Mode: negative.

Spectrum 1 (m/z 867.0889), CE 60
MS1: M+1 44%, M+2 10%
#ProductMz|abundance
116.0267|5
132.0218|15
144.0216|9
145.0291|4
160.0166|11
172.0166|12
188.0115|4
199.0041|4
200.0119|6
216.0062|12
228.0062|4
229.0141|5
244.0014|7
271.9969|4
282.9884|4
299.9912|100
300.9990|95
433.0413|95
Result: Composition C38H27O24-; not identified further. Retention 331 s.

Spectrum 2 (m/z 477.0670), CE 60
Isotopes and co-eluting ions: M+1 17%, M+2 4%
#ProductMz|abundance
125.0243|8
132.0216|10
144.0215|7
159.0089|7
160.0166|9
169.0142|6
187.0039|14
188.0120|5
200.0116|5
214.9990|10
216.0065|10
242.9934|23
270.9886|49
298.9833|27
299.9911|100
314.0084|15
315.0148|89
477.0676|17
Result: C21H17O13-; most likely C21H18O13 as [M-H]-. No structure assigned. Retention 330 s.
Possible structures for C21H18O13 [M-H]- (probability): Stachyanthuside A, COc1c(O)cc2c(=O)oc3c(O)c(OC4OC(CO)C(O)C(O)C4O)cc4c(=O)oc1c2c34 0.07; COc1c(O)cc2c(=O)oc3c(OC4OC(CO)C(O)C(O)C4O)c(O)cc4c(=O)oc1c2c34 (in silico) 0.06; something else 0.87

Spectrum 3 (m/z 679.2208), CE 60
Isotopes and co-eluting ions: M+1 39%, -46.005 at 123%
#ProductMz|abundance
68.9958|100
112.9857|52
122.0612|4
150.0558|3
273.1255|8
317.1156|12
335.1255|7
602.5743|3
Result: Composition C30H38F3O14-; not identified further. This ion alone may not settle the call. Retention 329 s.

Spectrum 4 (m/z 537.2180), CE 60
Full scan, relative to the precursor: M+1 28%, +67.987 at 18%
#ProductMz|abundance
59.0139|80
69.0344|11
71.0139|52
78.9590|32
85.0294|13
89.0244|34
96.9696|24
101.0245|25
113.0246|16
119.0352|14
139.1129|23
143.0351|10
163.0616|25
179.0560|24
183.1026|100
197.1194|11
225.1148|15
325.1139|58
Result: Fragment formulas: 183.1026 C10H15O3-, 59.0139 C2H3O2-. C23H37O14-; most likely C22H36O12 as [M+HCOO]-. No structure assigned. Retention 330 s.

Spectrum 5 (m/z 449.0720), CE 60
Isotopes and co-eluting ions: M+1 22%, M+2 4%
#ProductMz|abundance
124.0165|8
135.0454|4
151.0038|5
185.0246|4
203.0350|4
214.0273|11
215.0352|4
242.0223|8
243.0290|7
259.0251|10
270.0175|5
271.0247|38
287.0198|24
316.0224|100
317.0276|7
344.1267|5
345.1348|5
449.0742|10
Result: Peaks explained: 259.0251 C13H7O6-, 243.0290 C13H7O5-. Formula C20H18O12, ion [M-H]-. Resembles Myricetin-3-O-xyloside (O=c1c(OC2OCC(O)C(O)C2O)c(-c2cc(O)c(O)c(O)c2)oc2cc(O)cc(O)c12) but not peak for peak; possibly an isomer. Retention 331 s.

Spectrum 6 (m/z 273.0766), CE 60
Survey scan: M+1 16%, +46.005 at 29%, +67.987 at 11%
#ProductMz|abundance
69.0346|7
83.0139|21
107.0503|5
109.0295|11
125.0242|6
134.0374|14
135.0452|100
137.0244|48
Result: Level 3: related to the [M-H]- ion of Blumeatin, COc1cc(O)c2c(c1)OC(c1cc(O)cc(O)c1)CC2=O, with -CO (-27.9949 Da). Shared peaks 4, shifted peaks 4. So [M-H]- of C15H14O5. Treat the relationship as a lead only. Retention 329 s.

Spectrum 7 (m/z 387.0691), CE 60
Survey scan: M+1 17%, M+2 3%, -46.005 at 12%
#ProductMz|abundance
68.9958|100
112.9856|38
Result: Composition C17H14F3O7-; not identified further. This ion alone may not settle the call. Retention 330 s.

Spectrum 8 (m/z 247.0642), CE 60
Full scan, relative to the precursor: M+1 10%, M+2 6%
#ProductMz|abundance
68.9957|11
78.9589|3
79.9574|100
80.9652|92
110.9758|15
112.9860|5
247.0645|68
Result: C10H15O5S-; most likely C10H16O5S as [M-H]-. No structure assigned. Class: Prenol lipids. Retention 330 s.

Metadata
MS platform: Thermo Q Exactive Orbitrap
Study design: Holm oak seedlings from two populations were either kept well watered and uninoculated or exposed to combined stress (Phytophthora cinnamomi inoculation plus withheld water). Leaf metabolomes were compared on day 12 to find pathways tied to pathogen and drought response.
Run details: method: negative mode; run type: pooled QC; material: Plant; chromatography: Reversed phase; ACQUITY UPLC BEH C18 (100 x 2.1mm,1.7um)
Dataset: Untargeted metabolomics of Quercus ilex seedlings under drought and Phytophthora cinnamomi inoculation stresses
